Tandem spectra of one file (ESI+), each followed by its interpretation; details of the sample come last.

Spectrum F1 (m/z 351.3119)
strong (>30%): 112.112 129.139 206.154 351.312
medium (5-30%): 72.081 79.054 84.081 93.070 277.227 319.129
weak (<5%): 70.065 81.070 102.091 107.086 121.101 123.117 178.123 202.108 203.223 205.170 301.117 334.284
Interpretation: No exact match. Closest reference: FA 8:2;O amide of spermine ([M+H-H2O]+ 323.2805), shifted by +28.0313 (+C2H4). Ion formula C20H39N4O+. Reads as C2H4 more (chain two carbons longer, or two methyls). Treat the relationship as a lead only. RT 455 s.
Assigned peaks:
72.081 = C4H10N+
84.081 = C5H10N+
93.070 = C7H9+
112.112 = C7H14N+
121.101 = C9H13+
129.139 = C7H17N2+
178.123 = C11H16NO+
205.170 = C13H21N2+
206.154 = C13H20NO+
277.227 = C17H29N2O+ (loss of C3H10N2)
351.312 = C20H39N4O+ precursor

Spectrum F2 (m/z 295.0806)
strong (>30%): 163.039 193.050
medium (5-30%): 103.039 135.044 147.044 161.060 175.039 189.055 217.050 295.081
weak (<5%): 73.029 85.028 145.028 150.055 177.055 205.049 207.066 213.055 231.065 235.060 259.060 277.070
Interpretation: Ion formula C14H15O7+; adduct and structure open. Estimated probability 1.00. RT 455 s.
Assigned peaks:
103.039 = C4H7O3+
135.044 = C8H7O2+
147.044 = C9H7O2+
161.060 = C10H9O2+
163.039 = C9H7O3+
175.039 = C10H7O3+
177.055 = C10H9O3+
189.055 = C11H9O3+
193.050 = C10H9O4+
217.050 = C12H9O4+ (loss of C2H6O3)
231.065 = C13H11O4+ (loss of CH2O2 + H2O)
295.081 = C14H15O7+ precursor

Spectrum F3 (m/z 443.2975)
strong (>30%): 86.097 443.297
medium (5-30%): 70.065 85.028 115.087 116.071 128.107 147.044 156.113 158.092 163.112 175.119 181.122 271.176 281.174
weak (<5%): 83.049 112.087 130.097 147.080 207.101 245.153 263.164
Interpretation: Likely formula C20H38N6O5 ([M+H]+, ion C20H39N6O5+). Estimated probability 0.99. RT 482 s.
Assigned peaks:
70.065 = C4H8N+
83.049 = C5H7O+
85.028 = C4H5O2+
86.097 = C5H12N+
112.087 = C5H10N3+
115.087 = C5H11N2O+
116.071 = C5H10NO2+
128.107 = C7H14NO+
147.044 = C9H7O2+
156.113 = C7H14N3O+
158.092 = C6H12N3O2+
163.112 = C11H15O+
175.119 = C6H15N4O2+
181.122 = C11H17O2+
263.164 = C16H23O3+
271.176 = C12H23N4O3+
281.174 = C16H25O4+
443.297 = C20H39N6O5+ precursor
Candidates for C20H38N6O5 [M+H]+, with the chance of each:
Leupeptin acid, CC(=O)NC(CC(C)C)C(=O)NC(CC(C)C)C(=O)NC(CCCN=C(N)N)C(=O)O 0.10
other 0.90

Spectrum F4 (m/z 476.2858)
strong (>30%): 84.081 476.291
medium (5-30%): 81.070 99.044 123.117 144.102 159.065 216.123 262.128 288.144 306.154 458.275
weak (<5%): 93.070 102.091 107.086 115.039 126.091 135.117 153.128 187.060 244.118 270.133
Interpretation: Ion formula probably C23H42NO9+. Estimated probability 0.81. RT 472 s.
Assigned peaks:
81.070 = C6H9+
84.081 = C5H10N+
93.070 = C7H9+
99.044 = C5H7O2+
107.086 = C8H11+
123.117 = C9H15+
135.117 = C10H15+
144.102 = C7H14NO2+
153.128 = C10H17O+
159.065 = C7H11O4+
216.123 = C10H18NO4+
244.118 = C11H18NO5+
262.128 = C11H20NO6+
270.133 = C13H20NO5+
288.144 = C13H22NO6+
306.154 = C13H24NO7+
458.275 = C23H40NO8+ (loss of H2O)
476.291 = C23H42NO9+ precursor

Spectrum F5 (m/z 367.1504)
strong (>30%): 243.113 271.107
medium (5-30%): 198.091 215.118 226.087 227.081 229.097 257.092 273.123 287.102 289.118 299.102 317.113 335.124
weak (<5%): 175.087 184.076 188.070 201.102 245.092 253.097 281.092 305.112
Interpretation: Likely formula C17H22N2O7 ([M+H]+, ion C17H23N2O7+). Estimated probability 0.97. RT 484 s.
Assigned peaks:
198.091 = C13H12NO+
215.118 = C13H15N2O+
226.087 = C14H12NO2+
229.097 = C13H13N2O2+
243.113 = C14H15N2O2+
245.092 = C13H13N2O3+
257.092 = C14H13N2O3+
271.107 = C15H15N2O3+ (loss of C2H8O4)
273.123 = C15H17N2O3+ (loss of C2H6O4)
287.102 = C15H15N2O4+ (loss of C2H8O3)
289.118 = C15H17N2O4+ (loss of C2H6O3)
299.102 = C16H15N2O4+ (loss of CH8O3)
317.113 = C16H17N2O5+ (loss of CH6O2)
335.124 = C16H19N2O6+ (loss of CH4O)

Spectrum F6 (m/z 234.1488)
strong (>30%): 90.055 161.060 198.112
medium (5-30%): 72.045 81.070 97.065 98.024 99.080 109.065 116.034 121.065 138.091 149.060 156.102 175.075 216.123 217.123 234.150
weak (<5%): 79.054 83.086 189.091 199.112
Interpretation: Ion formula C14H20NO2+; adduct and structure open. Estimated probability 0.99. RT 477 s.
Assigned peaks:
72.045 = C3H6NO+
79.054 = C6H7+
81.070 = C6H9+
90.055 = C3H8NO2+
97.065 = C6H9O+
98.024 = C4H4NO2+
99.080 = C6H11O+
109.065 = C7H9O+
121.065 = C8H9O+
138.091 = C8H12NO+ (loss of C6H8O)
149.060 = C9H9O2+ (loss of C5H11N)
156.102 = C8H14NO2+ (loss of C6H6)
161.060 = C10H9O2+ (loss of C4H11N)
175.075 = C11H11O2+ (loss of C3H9N)
199.112 = C14H15O+ (loss of H2O + NH3)
217.123 = C14H17O2+ (loss of NH3)
234.150 = C14H20NO2+ precursor

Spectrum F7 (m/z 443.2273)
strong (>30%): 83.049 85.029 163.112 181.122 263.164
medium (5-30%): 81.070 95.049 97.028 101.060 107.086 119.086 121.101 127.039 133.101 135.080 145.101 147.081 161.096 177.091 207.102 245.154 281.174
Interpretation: Ion formula C22H35O9+; adduct and structure open. Estimated probability 0.98. RT 475 s.
Assigned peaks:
81.070 = C6H9+
83.049 = C5H7O+
85.029 = C4H5O2+
95.049 = C6H7O+
97.028 = C5H5O2+
101.060 = C5H9O2+
107.086 = C8H11+
119.086 = C9H11+
121.101 = C9H13+
127.039 = C6H7O3+
133.101 = C10H13+
135.080 = C9H11O+
145.101 = C11H13+
147.081 = C10H11O+
161.096 = C11H13O+
163.112 = C11H15O+
177.091 = C11H13O2+
181.122 = C11H17O2+
207.102 = C12H15O3+
245.154 = C16H21O2+
263.164 = C16H23O3+
281.174 = C16H25O4+

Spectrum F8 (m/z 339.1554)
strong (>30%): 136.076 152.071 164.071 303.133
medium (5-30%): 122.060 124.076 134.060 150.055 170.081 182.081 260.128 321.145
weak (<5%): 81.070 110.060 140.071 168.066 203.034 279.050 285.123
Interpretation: Ion formula C16H23N2O6+; adduct and structure open. Estimated probability 0.93. RT 465 s.
Assigned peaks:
110.060 = C6H8NO+
122.060 = C7H8NO+
124.076 = C7H10NO+
134.060 = C8H8NO+
136.076 = C8H10NO+
140.071 = C7H10NO2+
150.055 = C8H8NO2+
152.071 = C8H10NO2+
164.071 = C9H10NO2+
170.081 = C8H12NO3+
182.081 = C9H12NO3+
260.128 = C15H18NO3+ (loss of CH5NO3)
303.133 = C16H19N2O4+ (loss of 2 H2O)
321.145 = C16H21N2O5+ (loss of H2O)

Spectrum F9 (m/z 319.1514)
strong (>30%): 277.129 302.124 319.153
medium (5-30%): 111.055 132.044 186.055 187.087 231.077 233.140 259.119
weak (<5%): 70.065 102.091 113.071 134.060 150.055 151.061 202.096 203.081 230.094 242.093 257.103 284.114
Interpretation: Formula only (level 4): C14H18N6O3, [M+H]+. RT 462 s.
Assigned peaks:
111.055 = C5H7N2O+
132.044 = C8H6NO+
151.061 = C6H7N4O+
186.055 = C11H8NO2+
187.087 = C11H11N2O+
231.077 = C12H11N2O3+ (loss of C2H8N4)
233.140 = C12H17N4O+ (loss of C2H2N2O2)
259.119 = C13H15N4O2+ (loss of CH4N2O)
277.129 = C13H17N4O3+ (loss of CH2N2)
284.114 = C14H14N5O2+ (loss of H2O + NH3)
302.124 = C14H16N5O3+ (loss of NH3)
319.153 = C14H19N6O3+ precursor

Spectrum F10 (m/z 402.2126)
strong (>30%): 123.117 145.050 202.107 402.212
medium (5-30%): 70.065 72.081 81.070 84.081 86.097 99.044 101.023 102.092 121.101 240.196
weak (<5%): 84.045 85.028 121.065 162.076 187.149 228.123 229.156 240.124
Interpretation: Likely formula C19H31NO8 ([M+H]+, ion C19H32NO8+). Class: Carboxylic acids and derivatives. Estimated probability 0.92. RT 460 s.
Assigned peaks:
70.065 = C4H8N+
72.081 = C4H10N+
81.070 = C6H9+
84.081 = C5H10N+
85.028 = C4H5O2+
86.097 = C5H12N+
99.044 = C5H7O2+
101.023 = C4H5O3+
102.092 = C5H12NO+
121.101 = C9H13+
123.117 = C9H15+
145.050 = C6H9O4+
202.107 = C9H16NO4+
228.123 = C11H18NO4+
240.196 = C14H26NO2+
402.212 = C19H32NO8+ precursor
Candidates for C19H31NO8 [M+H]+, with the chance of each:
CC1(C)CC(OC(=O)CCC(=O)O)CC(C)(C)N1CCOC(=O)CCC(=O)O (in silico) 0.22
other 0.78

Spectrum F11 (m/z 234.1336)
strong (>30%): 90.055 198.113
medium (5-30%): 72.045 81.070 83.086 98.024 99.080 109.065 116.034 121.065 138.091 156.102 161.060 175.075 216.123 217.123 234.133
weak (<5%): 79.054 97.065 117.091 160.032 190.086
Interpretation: Likely formula C10H19NO5 ([M+H]+, ion C10H20NO5+). Estimated probability 0.97. RT 479 s.
Assigned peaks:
72.045 = C3H6NO+
81.070 = C6H9+
83.086 = C6H11+
90.055 = C3H8NO2+
97.065 = C6H9O+
98.024 = C4H4NO2+
99.080 = C6H11O+
109.065 = C7H9O+
116.034 = C4H6NO3+
121.065 = C8H9O+
138.091 = C8H12NO+ (loss of C2H8O4)
156.102 = C8H14NO2+ (loss of C2H6O3)
198.113 = C10H16NO3+ (loss of 2 H2O)
216.123 = C10H18NO4+ (loss of H2O)
234.133 = C10H20NO5+ precursor
Candidates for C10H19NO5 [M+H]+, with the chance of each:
CC(O)C(C)(C)C(O)C(=O)NCCC(=O)O 0.20
CCC(C)(CO)C(O)C(=O)NCCC(=O)O (in silico) 0.10
CC(C)(CCO)C(O)C(=O)NCCC(=O)O 0.03
other 0.67

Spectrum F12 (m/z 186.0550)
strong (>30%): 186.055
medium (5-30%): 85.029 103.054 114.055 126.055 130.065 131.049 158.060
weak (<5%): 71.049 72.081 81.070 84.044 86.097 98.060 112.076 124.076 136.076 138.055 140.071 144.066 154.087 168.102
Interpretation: Ion formula C11H8NO2+; adduct and structure open. Estimated probability 1.00. RT 460 s.
Assigned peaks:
103.054 = C8H7+ (loss of C3HNO2)
130.065 = C9H8N+ (loss of C2O2)
131.049 = C9H7O+ (loss of C2HNO)
158.060 = C10H8NO+ (loss of CO)
186.055 = C11H8NO2+ precursor

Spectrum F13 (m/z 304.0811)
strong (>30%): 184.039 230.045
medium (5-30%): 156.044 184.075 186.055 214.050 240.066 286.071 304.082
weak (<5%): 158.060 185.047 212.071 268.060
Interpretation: Ion formula C15H14NO6+; adduct and structure open. Estimated probability 0.98. RT 469 s.
Assigned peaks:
156.044 = C10H6NO+
184.039 = C11H6NO2+
184.075 = C12H10NO+
186.055 = C11H8NO2+
212.071 = C13H10NO2+ (loss of C2H4O4)
214.050 = C12H8NO3+ (loss of C3H6O3)
230.045 = C12H8NO4+ (loss of C3H6O2)
240.066 = C14H10NO3+ (loss of CH2O2 + H2O)
286.071 = C15H12NO5+ (loss of H2O)
304.082 = C15H14NO6+ precursor

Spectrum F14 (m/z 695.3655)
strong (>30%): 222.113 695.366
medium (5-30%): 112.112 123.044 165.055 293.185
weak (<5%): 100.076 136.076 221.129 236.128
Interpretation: Ion formula C37H51N4O9+; adduct and structure open. Class: Phenols. Estimated probability 0.99. RT 483 s.
Assigned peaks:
100.076 = C5H10NO+
112.112 = C7H14N+
123.044 = C7H7O2+
165.055 = C9H9O3+
221.129 = C12H17N2O2+
222.113 = C12H16NO3+
293.185 = C16H25N2O3+
695.366 = C37H51N4O9+ precursor

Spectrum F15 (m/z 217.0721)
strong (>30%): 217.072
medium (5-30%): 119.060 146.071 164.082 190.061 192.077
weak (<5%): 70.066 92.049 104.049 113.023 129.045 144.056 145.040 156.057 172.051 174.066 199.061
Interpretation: Likely formula C10H8N4O2 ([M+H]+, ion C10H9N4O2+). Class: Pteridines and derivatives. Estimated probability 0.96. RT 464 s.
Assigned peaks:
104.049 = C7H6N+
119.060 = C7H7N2+ (loss of C3H2N2O2)
144.056 = C8H6N3+ (loss of C2H3NO2)
146.071 = C8H8N3+ (loss of C2HNO2)
172.051 = C9H6N3O+ (loss of CH3NO)
174.066 = C9H8N3O+ (loss of HNCO)
190.061 = C9H8N3O2+ (loss of HCN)
199.061 = C10H7N4O+ (loss of H2O)
217.072 = C10H9N4O2+ precursor

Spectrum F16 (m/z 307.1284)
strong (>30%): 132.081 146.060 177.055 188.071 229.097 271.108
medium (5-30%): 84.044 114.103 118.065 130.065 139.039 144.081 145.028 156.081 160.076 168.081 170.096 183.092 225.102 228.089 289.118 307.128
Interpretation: Likely formula C15H18N2O5 ([M+H]+, ion C15H19N2O5+). Class: Carboxylic acids and derivatives. Estimated probability 0.93. RT 462 s.
Assigned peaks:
84.044 = C4H6NO+
118.065 = C8H8N+
130.065 = C9H8N+
132.081 = C9H10N+
139.039 = C7H7O3+
144.081 = C10H10N+
145.028 = C9H5O2+
146.060 = C9H8NO+
156.081 = C11H10N+
160.076 = C10H10NO+
168.081 = C12H10N+
170.096 = C12H12N+
177.055 = C10H9O3+
183.092 = C12H11N2+
188.071 = C11H10NO2+
225.102 = C14H13N2O+ (loss of CH6O4)
229.097 = C13H13N2O2+ (loss of C2H6O3)
271.108 = C15H15N2O3+ (loss of 2 H2O)
289.118 = C15H17N2O4+ (loss of H2O)
307.128 = C15H19N2O5+ precursor

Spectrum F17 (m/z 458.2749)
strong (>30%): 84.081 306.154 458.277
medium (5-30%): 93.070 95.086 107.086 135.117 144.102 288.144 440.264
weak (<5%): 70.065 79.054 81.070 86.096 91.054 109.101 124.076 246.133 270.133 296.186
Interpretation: Ion formula probably C23H40NO8+. Estimated probability 0.74. RT 483 s.
Assigned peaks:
84.081 = C5H10N+
86.096 = C5H12N+
91.054 = C7H7+
93.070 = C7H9+
95.086 = C7H11+
107.086 = C8H11+
135.117 = C10H15+
144.102 = C7H14NO2+
288.144 = C13H22NO6+
306.154 = C13H24NO7+
440.264 = C23H38NO7+ (loss of H2O)
458.277 = C23H40NO8+ precursor

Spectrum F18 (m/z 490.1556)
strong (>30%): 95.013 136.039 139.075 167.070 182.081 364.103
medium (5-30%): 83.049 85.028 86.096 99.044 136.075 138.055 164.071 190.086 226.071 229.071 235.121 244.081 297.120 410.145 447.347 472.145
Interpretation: Ion formula probably C20H28NO13+. Estimated probability 0.80. RT 464 s.
Assigned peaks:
83.049 = C5H7O+
85.028 = C4H5O2+
86.096 = C5H12N+
95.013 = C5H3O2+
99.044 = C5H7O2+
136.039 = C7H6NO2+
136.075 = C8H10NO+
138.055 = C7H8NO2+
139.075 = C8H11O2+
164.071 = C9H10NO2+
167.070 = C9H11O3+
182.081 = C9H12NO3+
190.086 = C11H12NO2+
226.071 = C10H12NO5+
229.071 = C10H13O6+
244.081 = C10H14NO6+
364.103 = C17H18NO8+
410.145 = C19H24NO9+ (loss of CH4O4)
472.145 = C20H26NO12+ (loss of H2O)

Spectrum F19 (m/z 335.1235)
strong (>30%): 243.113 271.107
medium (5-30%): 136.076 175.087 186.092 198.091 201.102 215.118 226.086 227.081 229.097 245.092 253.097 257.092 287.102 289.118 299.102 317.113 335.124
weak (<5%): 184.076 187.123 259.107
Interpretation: Ion formula C16H19N2O6+; adduct and structure open. Estimated probability 0.99. RT 482 s.
Assigned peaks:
136.076 = C8H10NO+
175.087 = C10H11N2O+
184.076 = C12H10NO+
186.092 = C12H12NO+
187.123 = C12H15N2+
198.091 = C13H12NO+
201.102 = C12H13N2O+
215.118 = C13H15N2O+
226.086 = C14H12NO2+
227.081 = C13H11N2O2+
229.097 = C13H13N2O2+
243.113 = C14H15N2O2+ (loss of C2H4O4)
245.092 = C13H13N2O3+ (loss of C3H6O3)
253.097 = C15H13N2O2+ (loss of CH6O4)
257.092 = C14H13N2O3+ (loss of C2H6O3)
259.107 = C14H15N2O3+ (loss of C2H4O3)
271.107 = C15H15N2O3+ (loss of CH2O2 + H2O)
287.102 = C15H15N2O4+ (loss of CH4O2)
289.118 = C15H17N2O4+ (loss of CH2O2)
299.102 = C16H15N2O4+ (loss of 2 H2O)
317.113 = C16H17N2O5+ (loss of H2O)
335.124 = C16H19N2O6+ precursor

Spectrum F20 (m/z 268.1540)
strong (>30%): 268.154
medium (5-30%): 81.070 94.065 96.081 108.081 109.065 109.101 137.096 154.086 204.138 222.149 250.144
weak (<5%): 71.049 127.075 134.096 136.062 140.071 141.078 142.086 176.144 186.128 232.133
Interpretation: Likely formula C14H21NO4 ([M+H]+, ion C14H22NO4+). Estimated probability 0.81. RT 484 s.
Assigned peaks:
71.049 = C4H7O+
81.070 = C6H9+
94.065 = C6H8N+
96.081 = C6H10N+
108.081 = C7H10N+
109.065 = C7H9O+
109.101 = C8H13+
127.075 = C7H11O2+
134.096 = C9H12N+
137.096 = C9H13O+
140.071 = C7H10NO2+
142.086 = C7H12NO2+
154.086 = C8H12NO2+
176.144 = C12H18N+ (loss of C2H4O4)
186.128 = C13H16N+ (loss of CH6O4)
204.138 = C13H18NO+ (loss of CH2O2 + H2O)
222.149 = C13H20NO2+ (loss of CH2O2)
232.133 = C14H18NO2+ (loss of 2 H2O)
250.144 = C14H20NO3+ (loss of H2O)
268.154 = C14H22NO4+ precursor

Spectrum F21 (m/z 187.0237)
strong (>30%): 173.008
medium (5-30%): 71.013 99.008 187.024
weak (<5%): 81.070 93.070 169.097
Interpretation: Likely formula C7H6O6 ([M+H]+, ion C7H7O6+). Estimated probability 0.93. RT 466 s.
Assigned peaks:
71.013 = C3H3O2+
99.008 = C4H3O3+ (loss of C3H4O3)
173.008 = C6H5O6+ (loss of CH2)
187.024 = C7H7O6+ precursor
Candidates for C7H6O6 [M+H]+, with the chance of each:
COC(=O)c1occ(O)c(=O)c1O (in silico) 0.04
COC(=O)c1cc(O)c(O)c(=O)o1 (in silico) 0.04
COC(=O)c1oc(C(=O)O)cc1O (in silico) 0.03
other 0.89

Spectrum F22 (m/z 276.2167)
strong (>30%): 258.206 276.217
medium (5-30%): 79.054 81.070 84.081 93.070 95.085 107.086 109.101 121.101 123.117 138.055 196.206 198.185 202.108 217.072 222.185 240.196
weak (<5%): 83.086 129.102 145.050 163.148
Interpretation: Likely formula C14H29NO4 ([M+H]+, ion C14H30NO4+). Estimated probability 0.98. RT 462 s.
Assigned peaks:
79.054 = C6H7+
81.070 = C6H9+
83.086 = C6H11+
84.081 = C5H10N+
93.070 = C7H9+
95.085 = C7H11+
107.086 = C8H11+
109.101 = C8H13+
121.101 = C9H13+
123.117 = C9H15+
163.148 = C12H19+
196.206 = C13H26N+ (loss of CH4O4)
198.185 = C12H24NO+ (loss of C2H6O3)
222.185 = C14H24NO+ (loss of 3 H2O)
240.196 = C14H26NO2+ (loss of 2 H2O)
258.206 = C14H28NO3+ (loss of H2O)
276.217 = C14H30NO4+ precursor

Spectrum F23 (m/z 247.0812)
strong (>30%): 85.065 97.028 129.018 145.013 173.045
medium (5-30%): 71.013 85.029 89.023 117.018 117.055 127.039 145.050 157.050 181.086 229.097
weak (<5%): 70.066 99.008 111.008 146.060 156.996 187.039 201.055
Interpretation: Likely formula C10H14O7 ([M+H]+, ion C10H15O7+). Estimated probability 0.93. RT 459 s.
Assigned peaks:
71.013 = C3H3O2+
85.029 = C4H5O2+
85.065 = C5H9O+
89.023 = C3H5O3+
97.028 = C5H5O2+
99.008 = C4H3O3+
117.018 = C4H5O4+
117.055 = C5H9O3+
127.039 = C6H7O3+
129.018 = C5H5O4+
145.013 = C5H5O5+
145.050 = C6H9O4+
157.050 = C7H9O4+ (loss of C3H6O3)
173.045 = C7H9O5+ (loss of C3H6O2)

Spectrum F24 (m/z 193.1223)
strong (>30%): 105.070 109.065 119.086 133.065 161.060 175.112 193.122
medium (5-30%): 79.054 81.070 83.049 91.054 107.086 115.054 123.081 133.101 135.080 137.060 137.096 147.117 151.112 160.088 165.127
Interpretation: Ion formula C12H17O2+; adduct and structure open. Estimated probability 1.00. RT 479 s.
Assigned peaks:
79.054 = C6H7+
81.070 = C6H9+
83.049 = C5H7O+
91.054 = C7H7+
105.070 = C8H9+ (loss of C4H8O2)
107.086 = C8H11+ (loss of C4H6O2)
109.065 = C7H9O+ (loss of C5H8O)
115.054 = C9H7+ (loss of C3H10O2)
119.086 = C9H11+ (loss of C3H6O2)
123.081 = C8H11O+ (loss of C4H6O)
133.065 = C9H9O+ (loss of C3H8O)
133.101 = C10H13+ (loss of C2H4O2)
135.080 = C9H11O+ (loss of C3H6O)
137.060 = C8H9O2+ (loss of C4H8)
137.096 = C9H13O+ (loss of C3H4O)
147.117 = C11H15+ (loss of CH2O2)
151.112 = C10H15O+ (loss of C2H2O)
160.088 = C11H12O+•
165.127 = C11H17O+ (loss of CO)
175.112 = C12H15O+ (loss of H2O)
193.122 = C12H17O2+ precursor
Candidates, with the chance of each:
Jasmonic acid, CCC=CCC1C(=O)CCC1CC(=O)O as [M+H-H2O]+ 0.07
CC(O)C=CC1(O)C=CC(=O)CC1(C)C as [M+H-H2O]+ 0.04
4a,5-dimethyl-4,5,6,7-tetrahydronaphthalene-1,3-dione, CC1CCC=C2C(=O)CC(=O)CC21C as [M+H]+ 0.03
other 0.86

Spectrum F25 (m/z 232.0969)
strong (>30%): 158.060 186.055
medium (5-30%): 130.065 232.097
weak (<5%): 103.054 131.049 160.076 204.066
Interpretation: Ion formula C13H14NO3+; adduct and structure open. Estimated probability 0.99. RT 459 s.
Assigned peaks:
130.065 = C9H8N+
158.060 = C10H8NO+ (loss of C3H6O2)
186.055 = C11H8NO2+ (loss of C2H6O)
204.066 = C11H10NO3+ (loss of C2H4)
232.097 = C13H14NO3+ precursor

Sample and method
Sample origin: Solanum lycopersicum
Acquired on: Q Exactive
Study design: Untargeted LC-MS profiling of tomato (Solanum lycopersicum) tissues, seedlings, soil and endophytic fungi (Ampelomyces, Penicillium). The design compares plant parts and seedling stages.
Extract: methanol-water (1:1)
Material: Seedling
Time: 2 days post planting
Method: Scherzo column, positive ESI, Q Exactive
Study: Tomato Endophyte Positive Mode
MassIVE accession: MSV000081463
